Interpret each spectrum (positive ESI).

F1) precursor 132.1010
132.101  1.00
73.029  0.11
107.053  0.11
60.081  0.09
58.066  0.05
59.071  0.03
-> The ion is C6H14NO2+. Retention 0.3 min.
Chance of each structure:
- Beta-alanine betaine, C[N+](C)(C)CCC(=O)[O-] as [M+H]+: 0.30
- (2-hydroxy-3-oxopropyl)-trimethylazanium, C[N+](C)(C)CC(O)C=O as [M]+: 0.04
- none of these: 0.66

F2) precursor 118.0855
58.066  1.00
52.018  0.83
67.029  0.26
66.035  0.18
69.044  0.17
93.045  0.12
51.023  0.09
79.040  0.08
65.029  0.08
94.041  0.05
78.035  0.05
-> The ion is C5H12NO2+. Class: Carboxylic acids and derivatives. Retention 0.3 min.

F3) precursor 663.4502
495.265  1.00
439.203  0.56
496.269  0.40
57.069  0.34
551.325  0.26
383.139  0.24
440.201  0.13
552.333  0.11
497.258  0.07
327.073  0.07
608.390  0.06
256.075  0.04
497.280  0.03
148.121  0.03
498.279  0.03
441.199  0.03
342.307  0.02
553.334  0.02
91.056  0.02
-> Level 3: C42H63O4P | [M+H]+ | Tris(2,4-di-tert-butylphenyl)phosphate or isomer | CC(C)(C)c1ccc(OP(=O)(Oc2ccc(C(C)(C)C)cc2C(C)(C)C)Oc2ccc(C(C)(C)C)cc2C(C)(C)C)c(C(C)(C)C)c1. Compound class: Organic phosphoric acids and derivatives. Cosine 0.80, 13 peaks. Retention 3.8 min.

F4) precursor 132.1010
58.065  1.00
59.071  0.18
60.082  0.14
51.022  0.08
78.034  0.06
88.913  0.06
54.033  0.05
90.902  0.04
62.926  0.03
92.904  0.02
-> The ion is C6H14NO2+. Class: Organonitrogen compounds. Retention 4.1 min.
Chance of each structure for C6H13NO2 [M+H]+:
- Beta-alanine betaine, C[N+](C)(C)CCC(=O)[O-]: 0.50
- none of these: 0.50

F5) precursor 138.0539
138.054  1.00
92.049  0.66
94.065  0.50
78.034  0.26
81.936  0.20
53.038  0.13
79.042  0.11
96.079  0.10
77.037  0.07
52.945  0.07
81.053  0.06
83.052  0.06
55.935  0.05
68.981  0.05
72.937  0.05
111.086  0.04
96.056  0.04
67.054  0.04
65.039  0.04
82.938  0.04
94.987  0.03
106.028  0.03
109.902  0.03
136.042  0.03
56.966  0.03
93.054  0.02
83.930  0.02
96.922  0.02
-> [M+H]+ of C7H7NO2. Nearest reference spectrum Trigonelline, c1(C(=O)[O-])ccc[n+](C)c1; the fit is partial, so an isomer is as likely. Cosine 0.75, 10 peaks. Retention 0.1 min.

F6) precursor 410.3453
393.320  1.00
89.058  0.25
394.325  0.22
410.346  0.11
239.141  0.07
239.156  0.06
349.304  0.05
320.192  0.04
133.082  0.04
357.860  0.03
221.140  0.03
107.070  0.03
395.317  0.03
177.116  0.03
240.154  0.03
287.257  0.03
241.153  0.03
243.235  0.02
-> The ion is C21H48NO6+. Another ion of the same compound would help confirm this. Retention 2.5 min.

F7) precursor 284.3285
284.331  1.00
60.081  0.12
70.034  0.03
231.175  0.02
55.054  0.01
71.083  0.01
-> The ion is C19H42N+. Class: Organonitrogen compounds. Retention 3.0 min.

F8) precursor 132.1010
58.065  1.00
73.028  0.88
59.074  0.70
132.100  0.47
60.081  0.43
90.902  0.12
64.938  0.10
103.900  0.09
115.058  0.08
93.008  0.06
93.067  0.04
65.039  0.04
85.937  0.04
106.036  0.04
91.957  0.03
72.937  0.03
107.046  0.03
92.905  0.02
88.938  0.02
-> The ion is C6H14NO2+. Retention 4.0 min.
Chance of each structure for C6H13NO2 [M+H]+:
- Beta-alanine betaine, C[N+](C)(C)CCC(=O)[O-]: 0.52
- none of these: 0.48

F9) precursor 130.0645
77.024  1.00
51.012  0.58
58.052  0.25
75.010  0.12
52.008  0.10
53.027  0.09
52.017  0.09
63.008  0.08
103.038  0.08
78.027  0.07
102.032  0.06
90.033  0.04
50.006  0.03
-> Tentative composition C9H8N+. Retention 1.1 min.

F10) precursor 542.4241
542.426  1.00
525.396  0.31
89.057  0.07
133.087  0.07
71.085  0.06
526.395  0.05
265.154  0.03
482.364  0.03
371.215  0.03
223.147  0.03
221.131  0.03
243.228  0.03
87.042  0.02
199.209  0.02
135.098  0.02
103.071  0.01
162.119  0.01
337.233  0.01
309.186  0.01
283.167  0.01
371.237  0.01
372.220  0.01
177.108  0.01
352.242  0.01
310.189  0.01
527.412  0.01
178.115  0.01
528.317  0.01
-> Ion C27H60NO9+, likely [M+NH4]+ of C27H56O9; structure open. Class: Organooxygen compounds. Retention 2.5 min.
Chance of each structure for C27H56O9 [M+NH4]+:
- CCCCCCCCCCCOCCOCCOCCOCCOCCOCCOCCOCCO: 0.49
- none of these: 0.51

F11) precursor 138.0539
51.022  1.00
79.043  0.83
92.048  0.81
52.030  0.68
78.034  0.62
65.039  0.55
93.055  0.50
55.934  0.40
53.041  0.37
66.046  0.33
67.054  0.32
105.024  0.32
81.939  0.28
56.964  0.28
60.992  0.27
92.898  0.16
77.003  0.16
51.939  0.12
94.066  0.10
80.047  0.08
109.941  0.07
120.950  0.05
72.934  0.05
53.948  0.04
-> The ion is C7H8NO2+. Class: Pyridines and derivatives. Retention 0.1 min.

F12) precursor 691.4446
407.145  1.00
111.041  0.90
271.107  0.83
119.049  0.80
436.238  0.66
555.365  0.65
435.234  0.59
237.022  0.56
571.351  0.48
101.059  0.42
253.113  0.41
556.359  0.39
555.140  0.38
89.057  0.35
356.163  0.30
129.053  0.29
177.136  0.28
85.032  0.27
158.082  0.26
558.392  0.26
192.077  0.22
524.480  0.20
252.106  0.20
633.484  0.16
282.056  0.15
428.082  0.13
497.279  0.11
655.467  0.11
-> No confident match or formula. Retention 3.3 min.

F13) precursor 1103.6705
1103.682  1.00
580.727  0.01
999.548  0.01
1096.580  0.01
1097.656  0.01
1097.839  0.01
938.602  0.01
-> No annotation. Retention 3.1 min.

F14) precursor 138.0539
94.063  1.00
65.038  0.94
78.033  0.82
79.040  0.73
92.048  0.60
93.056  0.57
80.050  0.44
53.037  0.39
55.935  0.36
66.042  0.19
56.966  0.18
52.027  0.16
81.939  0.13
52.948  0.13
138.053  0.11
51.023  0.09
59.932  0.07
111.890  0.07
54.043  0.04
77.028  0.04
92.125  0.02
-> The ion is C7H8NO2+. Class: Pyridines and derivatives. Retention 0.1 min.

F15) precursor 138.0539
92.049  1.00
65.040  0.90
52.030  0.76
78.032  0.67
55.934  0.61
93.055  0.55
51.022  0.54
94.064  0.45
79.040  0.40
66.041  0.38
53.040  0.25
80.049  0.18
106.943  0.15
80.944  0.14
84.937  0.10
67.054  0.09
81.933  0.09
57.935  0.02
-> The ion is C7H8NO2+. Class: Pyridines and derivatives. Retention 0.3 min.

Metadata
Organism: Antarctic bacteria
MS platform: Agilent QTOF
Data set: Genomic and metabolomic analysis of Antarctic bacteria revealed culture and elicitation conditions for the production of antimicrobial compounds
